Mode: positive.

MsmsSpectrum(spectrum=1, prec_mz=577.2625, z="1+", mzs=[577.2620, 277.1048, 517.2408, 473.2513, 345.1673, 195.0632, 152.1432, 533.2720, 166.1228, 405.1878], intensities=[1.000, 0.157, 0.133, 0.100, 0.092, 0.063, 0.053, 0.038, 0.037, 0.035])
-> C28H42NaO11+; most likely C28H42O11 as [M+Na]+. No structure assigned. (p = 0.95). Eluted at 6.7 min.
Peak assignments: 195.0632 C8H12NaO4+ | 277.1048 C13H18NaO5+ | 345.1673 C18H26NaO5+ | 405.1878 C20H30NaO7+ (loss of C8H12O4) | 473.2513 C25H38NaO7+ (loss of C3H4O4) | 517.2408 C26H38NaO9+ (loss of C2H4O2) | 533.2720 C27H42NaO9+ (loss of CO2) | 577.2620 C28H42NaO11+ precursor

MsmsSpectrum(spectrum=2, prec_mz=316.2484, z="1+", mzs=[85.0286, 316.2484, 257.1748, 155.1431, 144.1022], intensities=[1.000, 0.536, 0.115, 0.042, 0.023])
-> [M+H]+ of CAR 10:0, C17H33NO4 (rule-based lipid annotation). Eluted at 8.1 min.
Peak assignments: 85.0286 C4H5O2+ | 155.1431 C10H19O+ (loss of C7H15NO3) | 257.1748 C14H25O4+ (loss of C3H9N) | 316.2484 C17H34NO4+ precursor

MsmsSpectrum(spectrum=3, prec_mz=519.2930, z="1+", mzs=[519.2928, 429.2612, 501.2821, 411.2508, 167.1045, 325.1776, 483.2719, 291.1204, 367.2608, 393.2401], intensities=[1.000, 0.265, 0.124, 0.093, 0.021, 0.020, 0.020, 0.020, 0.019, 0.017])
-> C27H44NaO8+; most likely C27H44O8 as [M+Na]+. No structure assigned. (p = 0.99). Eluted at 9.4 min.
Peak assignments: 167.1045 C8H16NaO2+ | 291.1204 C14H20NaO5+ | 325.1776 C19H26NaO3+ (loss of C8H18O5) | 367.2608 C23H36NaO2+ (loss of C4H8O6) | 411.2508 C24H36NaO4+ (loss of C3H8O4) | 429.2612 C24H38NaO5+ (loss of C3H6O3) | 501.2821 C27H42NaO7+ (loss of H2O) | 519.2928 C27H44NaO8+ precursor

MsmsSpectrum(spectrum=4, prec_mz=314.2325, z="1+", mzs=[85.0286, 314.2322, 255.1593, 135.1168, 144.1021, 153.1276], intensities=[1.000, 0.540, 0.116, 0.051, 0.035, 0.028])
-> [M+H]+ of CAR 10:1, C17H31NO4 (rule-based lipid annotation). Double-bond position and branching are not determined. Eluted at 7.4 min.
Peak assignments: 85.0286 C4H5O2+ | 135.1168 C10H15+ (loss of C7H17NO4) | 255.1593 C14H23O4+ (loss of C3H9N) | 314.2322 C17H32NO4+ precursor

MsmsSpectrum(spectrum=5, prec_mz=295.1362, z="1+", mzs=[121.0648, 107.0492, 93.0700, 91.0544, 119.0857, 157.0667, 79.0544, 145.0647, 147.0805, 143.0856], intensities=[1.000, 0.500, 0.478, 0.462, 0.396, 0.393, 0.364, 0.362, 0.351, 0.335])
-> Ion formula probably C16H23O3S+. (p = 0.72). Eluted at 7.8 min.
Peak assignments: 79.0544 C6H7+ | 91.0544 C7H7+ | 93.0700 C7H9+ | 107.0492 C7H7O+ (loss of C9H16O2S) | 119.0857 C9H11+ (loss of C7H12O3S) | 121.0648 C8H9O+ (loss of C8H14O2S) | 143.0856 C11H11+ (loss of C5H12O3S) | 145.0647 C10H9O+ (loss of C6H14O2S) | 147.0805 C10H11O+ (loss of C6H12O2S)

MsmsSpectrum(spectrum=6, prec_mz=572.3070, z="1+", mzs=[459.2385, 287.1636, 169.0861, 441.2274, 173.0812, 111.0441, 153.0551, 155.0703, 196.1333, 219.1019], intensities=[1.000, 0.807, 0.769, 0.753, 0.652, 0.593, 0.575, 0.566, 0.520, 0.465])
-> The ion is C28H46NO11+. (p = 0.92). Eluted at 6.7 min.
Peak assignments: 111.0441 C6H7O2+ | 153.0551 C8H9O3+ | 155.0703 C8H11O3+ | 169.0861 C9H13O3+ | 173.0812 C8H13O4+ | 196.1333 C11H18NO2+ | 219.1019 C13H15O3+ | 287.1636 C18H23O3+ | 441.2274 C26H33O6+ (loss of C2H13NO5) | 459.2385 C26H35O7+ (loss of C2H11NO4)

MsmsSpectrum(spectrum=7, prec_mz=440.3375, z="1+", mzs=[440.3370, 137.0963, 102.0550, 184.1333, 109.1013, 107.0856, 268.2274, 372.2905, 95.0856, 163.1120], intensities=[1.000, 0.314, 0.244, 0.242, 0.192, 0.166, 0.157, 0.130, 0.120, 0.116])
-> The ion is C25H46NO5+. (p = 0.99). Eluted at 7.6 min.
Peak assignments: 95.0856 C7H11+ | 102.0550 C4H8NO2+ | 107.0856 C8H11+ | 109.1013 C8H13+ | 137.0963 C9H13O+ | 163.1120 C11H15O+ | 184.1333 C10H18NO2+ | 268.2274 C16H30NO2+ (loss of C9H16O3) | 372.2905 C24H38NO2+ (loss of CH8O3) | 440.3370 C25H46NO5+ precursor

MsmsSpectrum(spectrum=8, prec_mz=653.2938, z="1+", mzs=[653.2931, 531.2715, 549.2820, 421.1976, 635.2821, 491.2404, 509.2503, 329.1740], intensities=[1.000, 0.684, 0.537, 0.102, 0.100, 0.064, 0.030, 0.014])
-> C34H46NaO11+; most likely C34H46O11 as [M+Na]+. No structure assigned. (p = 0.94). Eluted at 9.6 min.
Peak assignments: 421.1976 C24H30NaO5+ | 491.2404 C28H36NaO6+ (loss of C6H10O5) | 509.2503 C28H38NaO7+ (loss of C6H8O4) | 531.2715 C31H40NaO6+ (loss of C3H6O5) | 549.2820 C31H42NaO7+ (loss of C3H4O4) | 635.2821 C34H44NaO10+ (loss of H2O) | 653.2931 C34H46NaO11+ precursor

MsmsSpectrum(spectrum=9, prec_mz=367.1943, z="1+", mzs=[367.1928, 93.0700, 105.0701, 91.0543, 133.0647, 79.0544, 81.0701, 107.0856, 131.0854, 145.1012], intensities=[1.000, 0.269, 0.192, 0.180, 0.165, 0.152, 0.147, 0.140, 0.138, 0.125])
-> Best formula C20H30O4S as [M+H]+; not identified further. Eluted at 9.2 min.
Peak assignments: 79.0544 C6H7+ | 81.0701 C6H9+ | 91.0543 C7H7+ | 93.0700 C7H9+ | 105.0701 C8H9+ | 107.0856 C8H11+ | 131.0854 C10H11+ | 133.0647 C9H9O+ | 145.1012 C11H13+ | 367.1928 C20H31O4S+ precursor

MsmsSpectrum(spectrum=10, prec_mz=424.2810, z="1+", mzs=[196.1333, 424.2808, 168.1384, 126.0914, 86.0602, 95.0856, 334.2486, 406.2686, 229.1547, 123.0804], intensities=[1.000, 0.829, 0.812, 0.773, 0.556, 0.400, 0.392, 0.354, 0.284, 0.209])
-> The ion is C22H38N3O5+. (p = 0.99). Eluted at 5.6 min.
Peak assignments: 86.0602 C4H8NO+ | 95.0856 C7H11+ | 123.0804 C8H11O+ | 126.0914 C7H12NO+ | 168.1384 C10H18NO+ | 196.1333 C11H18NO2+ | 229.1547 C11H21N2O3+ (loss of C11H17NO2) | 334.2486 C19H32N3O2+ (loss of C3H6O3) | 424.2808 C22H38N3O5+ precursor

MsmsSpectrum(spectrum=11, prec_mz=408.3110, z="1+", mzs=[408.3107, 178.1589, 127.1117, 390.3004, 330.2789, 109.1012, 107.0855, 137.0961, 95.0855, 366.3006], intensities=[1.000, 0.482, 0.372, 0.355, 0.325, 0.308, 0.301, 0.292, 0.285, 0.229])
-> The ion is C24H42NO4+. (p = 1.00). Eluted at 8.3 min.
Peak assignments: 95.0855 C7H11+ | 107.0855 C8H11+ | 109.1012 C8H13+ | 127.1117 C8H15O+ | 137.0961 C9H13O+ | 178.1589 C12H20N+ | 330.2789 C22H36NO+ (loss of C2H6O3) | 366.3006 C22H40NO3+ (loss of C2H2O) | 390.3004 C24H40NO3+ (loss of H2O) | 408.3107 C24H42NO4+ precursor

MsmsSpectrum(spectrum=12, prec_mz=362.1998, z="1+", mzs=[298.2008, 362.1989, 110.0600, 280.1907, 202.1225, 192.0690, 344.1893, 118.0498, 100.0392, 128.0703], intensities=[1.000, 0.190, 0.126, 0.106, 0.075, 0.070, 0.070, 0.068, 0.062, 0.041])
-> Best formula C17H31NO5S as [M+H]+; not identified further. Eluted at 6.2 min.
Peak assignments: 100.0392 C4H6NO2+ | 110.0600 C6H8NO+ | 118.0498 C4H8NO3+ | 128.0703 C6H10NO2+ | 192.0690 C7H14NO3S+ (loss of C10H18O2) | 280.1907 C16H26NO3+ (loss of CH6O2S) | 298.2008 C16H28NO4+ (loss of CH4OS) | 344.1893 C17H30NO4S+ (loss of H2O) | 362.1989 C17H32NO5S+ precursor

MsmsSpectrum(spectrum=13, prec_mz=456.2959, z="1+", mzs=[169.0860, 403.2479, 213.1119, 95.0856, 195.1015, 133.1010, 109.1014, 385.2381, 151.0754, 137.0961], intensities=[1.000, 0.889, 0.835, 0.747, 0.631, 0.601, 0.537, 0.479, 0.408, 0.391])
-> C24H42NO7+; most likely C24H38O7 as [M+NH4]+. No structure assigned. (p = 0.98). Eluted at 8.8 min.
Peak assignments: 95.0856 C7H11+ | 109.1014 C8H13+ | 133.1010 C10H13+ | 137.0961 C9H13O+ | 151.0754 C9H11O2+ | 169.0860 C9H13O3+ | 195.1015 C11H15O3+ | 213.1119 C11H17O4+ | 385.2381 C24H33O4+ (loss of H9NO3) | 403.2479 C24H35O5+ (loss of 2 H2O + NH3)

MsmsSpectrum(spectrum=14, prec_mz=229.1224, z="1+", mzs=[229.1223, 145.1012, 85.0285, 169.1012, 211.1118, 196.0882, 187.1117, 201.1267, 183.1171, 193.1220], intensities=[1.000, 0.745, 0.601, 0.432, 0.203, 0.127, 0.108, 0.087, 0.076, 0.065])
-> The ion is C15H17O2+. (p = 1.00). Eluted at 5.7 min.
Peak assignments: 85.0285 C4H5O2+ (loss of C11H12) | 145.1012 C11H13+ (loss of C4H4O2) | 169.1012 C13H13+ (loss of C2H4O2) | 183.1171 C14H15+ (loss of CH2O2) | 187.1117 C13H15O+ (loss of C2H2O) | 196.0882 C14H12O+• | 201.1267 C14H17O+ (loss of CO) | 211.1118 C15H15O+ (loss of H2O) | 229.1223 C15H17O2+ precursor

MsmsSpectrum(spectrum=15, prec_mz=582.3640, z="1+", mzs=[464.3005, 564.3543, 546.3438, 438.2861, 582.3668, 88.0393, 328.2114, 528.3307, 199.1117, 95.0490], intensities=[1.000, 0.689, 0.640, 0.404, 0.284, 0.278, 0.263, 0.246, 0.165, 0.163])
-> The ion is C31H52NO9+. (p = 0.97). Eluted at 7.1 min.
Peak assignments: 88.0393 C3H6NO2+ | 95.0490 C6H7O+ | 199.1117 C14H15O+ | 328.2114 C17H30NO5+ | 438.2861 C24H40NO6+ (loss of C7H12O3) | 464.3005 C26H42NO6+ (loss of C5H10O3) | 528.3307 C31H46NO6+ (loss of 3 H2O) | 546.3438 C31H48NO7+ (loss of 2 H2O) | 564.3543 C31H50NO8+ (loss of H2O) | 582.3668 C31H52NO9+ precursor

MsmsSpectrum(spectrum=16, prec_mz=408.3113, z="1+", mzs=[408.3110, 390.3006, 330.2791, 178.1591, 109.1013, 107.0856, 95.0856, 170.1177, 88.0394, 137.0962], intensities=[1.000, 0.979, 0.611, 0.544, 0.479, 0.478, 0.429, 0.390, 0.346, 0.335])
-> The ion is C24H42NO4+. (p = 1.00). Eluted at 7.6 min.
Peak assignments: 88.0394 C3H6NO2+ | 95.0856 C7H11+ | 107.0856 C8H11+ | 109.1013 C8H13+ | 137.0962 C9H13O+ | 170.1177 C9H16NO2+ | 178.1591 C12H20N+ | 330.2791 C22H36NO+ (loss of C2H6O3) | 390.3006 C24H40NO3+ (loss of H2O) | 408.3110 C24H42NO4+ precursor

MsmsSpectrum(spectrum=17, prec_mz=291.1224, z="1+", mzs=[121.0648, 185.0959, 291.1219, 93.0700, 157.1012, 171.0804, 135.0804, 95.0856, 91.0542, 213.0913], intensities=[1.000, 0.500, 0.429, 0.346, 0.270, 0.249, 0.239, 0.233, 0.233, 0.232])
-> The ion is C16H19O5+. (p = 1.00). Eluted at 6.1 min.
Peak assignments: 91.0542 C7H7+ | 93.0700 C7H9+ (loss of C9H10O5) | 95.0856 C7H11+ (loss of C9H8O5) | 121.0648 C8H9O+ (loss of C8H10O4) | 135.0804 C9H11O+ (loss of C7H8O4) | 157.1012 C12H13+ (loss of C4H6O5) | 171.0804 C12H11O+ (loss of C4H8O4) | 185.0959 C13H13O+ (loss of C3H6O4) | 213.0913 C14H13O2+ (loss of C2H6O3) | 291.1219 C16H19O5+ precursor

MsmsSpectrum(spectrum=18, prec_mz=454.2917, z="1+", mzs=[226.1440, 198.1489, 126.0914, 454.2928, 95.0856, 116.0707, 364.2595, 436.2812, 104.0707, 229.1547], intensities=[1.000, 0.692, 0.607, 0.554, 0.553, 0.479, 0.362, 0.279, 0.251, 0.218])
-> C23H40N3O6+; most likely C23H39N3O6 as [M+H]+. No structure assigned. (p = 0.93). Eluted at 5.6 min.
Peak assignments: 95.0856 C7H11+ | 104.0707 C4H10NO2+ | 116.0707 C5H10NO2+ | 126.0914 C7H12NO+ | 198.1489 C11H20NO2+ | 226.1440 C12H20NO3+ | 229.1547 C11H21N2O3+ | 364.2595 C20H34N3O3+ (loss of C3H6O3) | 436.2812 C23H38N3O5+ (loss of H2O) | 454.2928 C23H40N3O6+ precursor

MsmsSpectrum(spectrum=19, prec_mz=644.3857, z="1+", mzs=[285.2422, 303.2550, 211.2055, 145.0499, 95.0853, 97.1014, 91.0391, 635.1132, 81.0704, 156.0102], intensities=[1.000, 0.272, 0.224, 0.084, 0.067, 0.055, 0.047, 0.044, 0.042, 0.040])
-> The ion is C29H58NO14+. Class: Glycerolipids. (p = 0.99). Eluted at 9.6 min.
Peak assignments: 81.0704 C6H9+ | 91.0391 C3H7O3+ | 95.0853 C7H11+ | 97.1014 C7H13+ | 145.0499 C6H9O4+ | 211.2055 C14H27O+ | 285.2422 C17H33O3+ | 303.2550 C20H33NO+•

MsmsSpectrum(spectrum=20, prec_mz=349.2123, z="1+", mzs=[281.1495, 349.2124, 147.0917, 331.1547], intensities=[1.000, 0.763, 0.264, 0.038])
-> Ion formula probably C19H29N2O4+. (p = 0.58). Eluted at 5.3 min.
Peak assignments: 147.0917 C9H11N2+ | 281.1495 C14H21N2O4+ (loss of C5H8) | 349.2124 C19H29N2O4+ precursor

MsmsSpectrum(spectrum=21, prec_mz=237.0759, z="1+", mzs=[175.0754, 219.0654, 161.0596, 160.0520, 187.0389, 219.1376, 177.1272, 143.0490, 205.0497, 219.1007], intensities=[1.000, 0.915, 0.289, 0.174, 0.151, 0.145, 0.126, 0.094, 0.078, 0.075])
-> C12H13O5+; most likely C12H12O5 as [M+H]+. No structure assigned. (p = 0.87). Eluted at 6.0 min.
Peak assignments: 143.0490 C10H7O+ (loss of C2H6O4) | 160.0520 C10H8O2+• | 161.0596 C10H9O2+ (loss of C2H4O3) | 175.0754 C11H11O2+ (loss of CH2O3) | 187.0389 C11H7O3+ (loss of CH6O2) | 205.0497 C11H9O4+ (loss of CH4O) | 219.0654 C12H11O4+ (loss of H2O)

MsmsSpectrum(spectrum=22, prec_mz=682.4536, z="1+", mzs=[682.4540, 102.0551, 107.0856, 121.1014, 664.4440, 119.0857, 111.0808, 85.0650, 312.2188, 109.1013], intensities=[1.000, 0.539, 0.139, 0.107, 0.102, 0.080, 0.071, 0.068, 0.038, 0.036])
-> The ion is C37H64NO10+. (p = 0.97). Eluted at 8.0 min.
Peak assignments: 85.0650 C5H9O+ | 102.0551 C4H8NO2+ | 107.0856 C8H11+ | 109.1013 C8H13+ | 111.0808 C7H11O+ | 119.0857 C9H11+ | 121.1014 C9H13+ | 682.4540 C37H64NO10+ precursor

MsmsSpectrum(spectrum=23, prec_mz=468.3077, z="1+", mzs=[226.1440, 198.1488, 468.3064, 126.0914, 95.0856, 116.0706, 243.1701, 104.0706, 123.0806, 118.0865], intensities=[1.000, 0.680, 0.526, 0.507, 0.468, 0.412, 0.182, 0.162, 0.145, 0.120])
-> The ion is C24H42N3O6+. (p = 0.91). Eluted at 5.8 min.
Peak assignments: 95.0856 C7H11+ | 104.0706 C4H10NO2+ | 116.0706 C5H10NO2+ | 118.0865 C5H12NO2+ | 123.0806 C8H11O+ | 126.0914 C7H12NO+ | 198.1488 C11H20NO2+ | 226.1440 C12H20NO3+ | 243.1701 C12H23N2O3+ | 468.3064 C24H42N3O6+ precursor

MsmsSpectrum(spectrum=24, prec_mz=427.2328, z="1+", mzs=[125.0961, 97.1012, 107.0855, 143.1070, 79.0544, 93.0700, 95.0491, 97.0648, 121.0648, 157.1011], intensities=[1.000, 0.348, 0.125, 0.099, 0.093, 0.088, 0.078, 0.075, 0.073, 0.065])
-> C22H35O8+; most likely C22H34O8 as [M+H]+. No structure assigned. (p = 0.96). Eluted at 7.0 min.
Peak assignments: 79.0544 C6H7+ | 93.0700 C7H9+ | 95.0491 C6H7O+ | 97.0648 C6H9O+ | 97.1012 C7H13+ | 107.0855 C8H11+ | 121.0648 C8H9O+ | 125.0961 C8H13O+ | 143.1070 C8H15O2+ | 157.1011 C12H13+

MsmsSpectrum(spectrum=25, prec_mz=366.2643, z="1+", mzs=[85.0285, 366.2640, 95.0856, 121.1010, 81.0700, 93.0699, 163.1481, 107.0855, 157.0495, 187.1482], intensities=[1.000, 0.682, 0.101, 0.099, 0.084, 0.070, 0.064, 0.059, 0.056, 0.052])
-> [M+H]+ of CAR 14:3, C21H35NO4 (rule-based lipid annotation). Eluted at 8.7 min.
Peak assignments: 81.0700 C6H9+ | 85.0285 C4H5O2+ | 93.0699 C7H9+ | 95.0856 C7H11+ | 107.0855 C8H11+ | 121.1010 C9H13+ | 157.0495 C7H9O4+ | 163.1481 C12H19+ | 187.1482 C14H19+ (loss of C7H17NO4) | 366.2640 C21H36NO4+ precursor

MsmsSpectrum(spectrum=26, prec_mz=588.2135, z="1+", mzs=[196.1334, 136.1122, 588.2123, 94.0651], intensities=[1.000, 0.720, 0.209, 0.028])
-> Formula only (level 4): ion C22H38NO17+; adduct uncertain. Eluted at 7.8 min.
Peak assignments: 136.1122 C9H14N+ | 196.1334 C11H18NO2+ | 588.2123 C22H38NO17+ precursor

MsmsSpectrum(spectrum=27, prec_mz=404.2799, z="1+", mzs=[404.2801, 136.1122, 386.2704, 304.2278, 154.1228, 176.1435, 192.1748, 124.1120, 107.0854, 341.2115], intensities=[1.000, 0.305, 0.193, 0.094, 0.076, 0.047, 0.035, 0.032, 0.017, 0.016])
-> The ion is C24H38NO4+. (p = 0.99). Eluted at 7.8 min.
Peak assignments: 107.0854 C8H11+ | 124.1120 C8H14N+ | 136.1122 C9H14N+ | 154.1228 C9H16NO+ | 176.1435 C12H18N+ | 192.1748 C13H22N+ | 304.2278 C19H30NO2+ (loss of C5H8O2) | 341.2115 C22H29O3+ (loss of C2H9NO) | 404.2801 C24H38NO4+ precursor

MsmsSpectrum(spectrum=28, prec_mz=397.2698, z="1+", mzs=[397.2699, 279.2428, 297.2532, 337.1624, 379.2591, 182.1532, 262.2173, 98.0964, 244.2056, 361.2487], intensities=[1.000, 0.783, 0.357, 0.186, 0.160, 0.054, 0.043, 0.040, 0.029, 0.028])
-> C21H37N2O5+; most likely C21H36N2O5 as [M+H]+. No structure assigned. (p = 0.84). Eluted at 6.1 min.
Peak assignments: 98.0964 C6H12N+ | 182.1532 C11H20NO+ | 262.2173 C17H28NO+ (loss of C4H9NO4) | 279.2428 C17H31N2O+ (loss of C4H6O4) | 297.2532 C17H33N2O2+ (loss of C4H4O3) | 379.2591 C21H35N2O4+ (loss of H2O) | 397.2699 C21H37N2O5+ precursor

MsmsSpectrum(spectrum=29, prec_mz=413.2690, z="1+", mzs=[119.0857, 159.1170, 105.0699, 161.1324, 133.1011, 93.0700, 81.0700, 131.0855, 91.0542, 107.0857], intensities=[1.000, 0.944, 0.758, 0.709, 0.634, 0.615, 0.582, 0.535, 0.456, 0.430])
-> The ion is C26H37O4+. (p = 0.99). Eluted at 9.5 min.
Peak assignments: 81.0700 C6H9+ | 91.0542 C7H7+ | 93.0700 C7H9+ | 105.0699 C8H9+ | 107.0857 C8H11+ | 119.0857 C9H11+ | 131.0855 C10H11+ | 133.1011 C10H13+ | 159.1170 C12H15+ | 161.1324 C12H17+

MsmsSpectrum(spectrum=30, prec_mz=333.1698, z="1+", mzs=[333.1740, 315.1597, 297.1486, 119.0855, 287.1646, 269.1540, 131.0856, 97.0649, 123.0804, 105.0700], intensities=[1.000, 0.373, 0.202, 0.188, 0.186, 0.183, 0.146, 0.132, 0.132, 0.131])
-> No annotation. Eluted at 5.3 min.

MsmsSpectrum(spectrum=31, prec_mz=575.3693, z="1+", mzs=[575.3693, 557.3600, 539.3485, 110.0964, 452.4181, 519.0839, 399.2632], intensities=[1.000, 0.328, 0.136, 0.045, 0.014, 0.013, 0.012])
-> Ion formula probably C32H51N2O7+. (p = 0.63). Eluted at 8.3 min.
Peak assignments: 110.0964 C7H12N+ | 539.3485 C32H47N2O5+ (loss of 2 H2O) | 557.3600 C32H49N2O6+ (loss of H2O) | 575.3693 C32H51N2O7+ precursor

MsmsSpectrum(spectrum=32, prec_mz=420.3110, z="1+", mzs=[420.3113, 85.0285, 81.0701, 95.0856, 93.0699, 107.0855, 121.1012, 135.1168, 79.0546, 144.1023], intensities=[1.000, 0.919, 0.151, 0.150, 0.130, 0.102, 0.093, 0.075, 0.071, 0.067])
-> The ion is C25H42NO4+. Class: Fatty Acyls. (p = 1.00). Eluted at 9.8 min.
Peak assignments: 79.0546 C6H7+ | 81.0701 C6H9+ | 85.0285 C4H5O2+ | 93.0699 C7H9+ | 95.0856 C7H11+ | 107.0855 C8H11+ | 121.1012 C9H13+ | 135.1168 C10H15+ | 144.1023 C7H14NO2+ | 420.3113 C25H42NO4+ precursor

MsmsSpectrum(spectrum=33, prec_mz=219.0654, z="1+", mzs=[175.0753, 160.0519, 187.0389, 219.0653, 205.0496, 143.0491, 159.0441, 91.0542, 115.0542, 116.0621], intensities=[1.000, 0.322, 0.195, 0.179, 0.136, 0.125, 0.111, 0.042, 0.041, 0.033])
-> The ion is C12H11O4+. (p = 1.00). Eluted at 5.9 min.
Peak assignments: 91.0542 C7H7+ (loss of C5H4O4) | 115.0542 C9H7+ (loss of C3H4O4) | 143.0491 C10H7O+ (loss of C2H4O3) | 159.0441 C10H7O2+ (loss of C2H4O2) | 160.0519 C10H8O2+• | 175.0753 C11H11O2+ (loss of CO2) | 187.0389 C11H7O3+ (loss of CH4O) | 205.0496 C11H9O4+ (loss of CH2) | 219.0653 C12H11O4+ precursor

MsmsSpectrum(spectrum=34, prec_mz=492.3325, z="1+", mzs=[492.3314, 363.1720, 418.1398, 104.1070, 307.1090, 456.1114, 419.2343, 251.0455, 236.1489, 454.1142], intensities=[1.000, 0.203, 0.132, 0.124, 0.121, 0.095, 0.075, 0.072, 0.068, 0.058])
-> Lipid: LDGTS 18:5 (C28H45NO6, [M+H]+). Eluted at 9.6 min.
Peak assignments: 236.1489 C10H22NO5+ | 492.3314 C28H46NO6+ precursor

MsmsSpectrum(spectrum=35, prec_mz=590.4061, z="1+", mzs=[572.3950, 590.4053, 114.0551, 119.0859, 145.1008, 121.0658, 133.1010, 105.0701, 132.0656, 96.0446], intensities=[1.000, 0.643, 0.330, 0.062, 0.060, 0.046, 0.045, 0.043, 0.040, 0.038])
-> The ion is C34H56NO7+. (p = 1.00). Eluted at 7.5 min.
Peak assignments: 105.0701 C8H9+ | 114.0551 C5H8NO2+ | 119.0859 C9H11+ | 121.0658 C8H9O+ | 132.0656 C5H10NO3+ | 133.1010 C10H13+ | 145.1008 C11H13+ | 572.3950 C34H54NO6+ (loss of H2O) | 590.4053 C34H56NO7+ precursor

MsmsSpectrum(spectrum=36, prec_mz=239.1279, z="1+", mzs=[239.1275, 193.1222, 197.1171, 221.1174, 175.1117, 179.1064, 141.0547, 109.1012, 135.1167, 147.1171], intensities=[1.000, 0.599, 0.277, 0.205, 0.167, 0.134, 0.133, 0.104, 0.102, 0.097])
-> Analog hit: a known compound | CC(C(=O)O)=C1CCC2(C)CCC(=O)C(C)C2C1=O | [M+H]+ | delta -26.0157 | -C2H2. Ion C13H19O4+, neutral C13H18O4. The formula is firmer than the structure. Eluted at 6.0 min.
Peak assignments: 109.1012 C8H13+ (loss of C5H6O4) | 135.1167 C10H15+ (loss of C3H4O4) | 147.1171 C11H15+ (loss of C2H4O4) | 175.1117 C12H15O+ (loss of CH2O2 + H2O) | 179.1064 C11H15O2+ (loss of C2H4O2) | 193.1222 C12H17O2+ (loss of CH2O2) | 221.1174 C13H17O3+ (loss of H2O) | 239.1275 C13H19O4+ precursor

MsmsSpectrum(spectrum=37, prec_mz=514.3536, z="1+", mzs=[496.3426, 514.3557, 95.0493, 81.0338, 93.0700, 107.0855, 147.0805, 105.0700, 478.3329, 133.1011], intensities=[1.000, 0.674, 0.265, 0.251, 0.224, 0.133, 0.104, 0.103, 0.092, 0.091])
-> The ion is C31H48NO5+. (p = 1.00). Eluted at 7.3 min.
Peak assignments: 81.0338 C5H5O+ | 93.0700 C7H9+ | 95.0493 C6H7O+ | 105.0700 C8H9+ | 107.0855 C8H11+ | 133.1011 C10H13+ | 147.0805 C10H11O+ | 478.3329 C31H44NO3+ (loss of 2 H2O) | 496.3426 C31H46NO4+ (loss of H2O) | 514.3557 C31H48NO5+ precursor

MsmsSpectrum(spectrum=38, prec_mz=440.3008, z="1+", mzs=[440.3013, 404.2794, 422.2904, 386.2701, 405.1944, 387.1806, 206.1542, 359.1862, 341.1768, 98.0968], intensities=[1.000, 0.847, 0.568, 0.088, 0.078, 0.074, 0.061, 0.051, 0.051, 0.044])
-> C24H42NO6+; most likely C24H41NO6 as [M+H]+. No structure assigned. (p = 0.77). Eluted at 6.5 min.
Peak assignments: 98.0968 C6H12N+ | 206.1542 C13H20NO+ | 386.2701 C24H36NO3+ (loss of 3 H2O) | 404.2794 C24H38NO4+ (loss of 2 H2O) | 422.2904 C24H40NO5+ (loss of H2O) | 440.3013 C24H42NO6+ precursor

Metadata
Source given for the study: environmental samples
Instrument: Q Exactive
Method: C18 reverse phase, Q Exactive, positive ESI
Extract: solid phase extraction (PPL), methanol
Material: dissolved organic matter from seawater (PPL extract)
Title: Lab ETNP 2017 and 2018
Repository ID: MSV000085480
